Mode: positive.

{"spectrum": "S1", "parentMz": 876.6838, "precursorCharge": "1+", "mz": [75.9383, 184.0728, 201.0764, 222.2213, 632.5999], "intensity": [49, 999, 53, 50, 69], "ann": ["", "C5H15NO4P+", "", "C15H28N+", ""]}
Result: Level 3: PC O-44:6 | C52H94NO7P | [M+H]+. Sum composition; the individual chains are not resolved.

{"spectrum": "S2", "parentMz": 815.7011, "precursorCharge": "1+", "mz": [138.8430, 183.8054, 184.0728, 185.0769, 226.8248, 265.2006, 488.7260, 645.4379, 815.6943], "intensity": [26, 21, 999, 29, 21, 21, 24, 22, 30], "ann": ["", "", "C5H15NO4P+", "", "", "", "", "", "C47H96N2O6P+ (precursor)"]}
Result: sphingomyelin; SM 42:1;O2; C47H95N2O6P; [M+H]+.

{"spectrum": "S3", "parentMz": 852.6837, "precursorCharge": "1+", "mz": [60.8985, 82.0139, 126.9309, 184.0730, 201.9567, 204.1013, 852.6800], "intensity": [32, 34, 39, 999, 45, 45, 88], "ann": ["", "", "", "C5H15NO4P+", "", "C12H14NO2+", "C50H95NO7P+ (precursor)"]}
Result: Lipid: PC O-42:4 (C50H94NO7P, [M+H]+).

{"spectrum": "S4", "parentMz": 800.6196, "precursorCharge": "1+", "mz": [184.0728, 659.5967], "intensity": [999, 42], "ann": ["C5H15NO4P+", "C43H79O4+ (C2H8NO4P lost)"]}
Result: Ion C45H87NO8P+, likely [M+H]+ of C45H86NO8P; structure open. Likely class: Glycerophospholipids.

{"spectrum": "S5", "parentMz": 840.6873, "precursorCharge": "1+", "mz": [88.9787, 184.0733, 222.0615, 240.9425, 556.6740, 561.0778, 622.2536], "intensity": [164, 999, 181, 198, 233, 245, 253], "ann": ["", "C5H15NO4P+", "", "", "", "", ""]}
Result: Level 4: C49H95NO7P+.

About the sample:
Source: Homo sapiens
Instrument: Thermo Q Exactive Orbitrap
Preparation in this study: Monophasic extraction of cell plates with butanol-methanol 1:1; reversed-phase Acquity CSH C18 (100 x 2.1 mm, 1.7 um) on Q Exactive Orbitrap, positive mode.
Study design: Lipidomics of CWR22res prostate cancer cells comparing empty-vector control with THEM6 overexpression. Part of a study of how THEM6 shapes lipid remodelling, especially ether lipids, in castration-resistant prostate cancer. Each line was run in three biological replicates with three injection sets.
Strain: CWR22res
Genotype: empty vector control
Extract: butanol-methanol 1:1
Material: prostate cancer cells
Title: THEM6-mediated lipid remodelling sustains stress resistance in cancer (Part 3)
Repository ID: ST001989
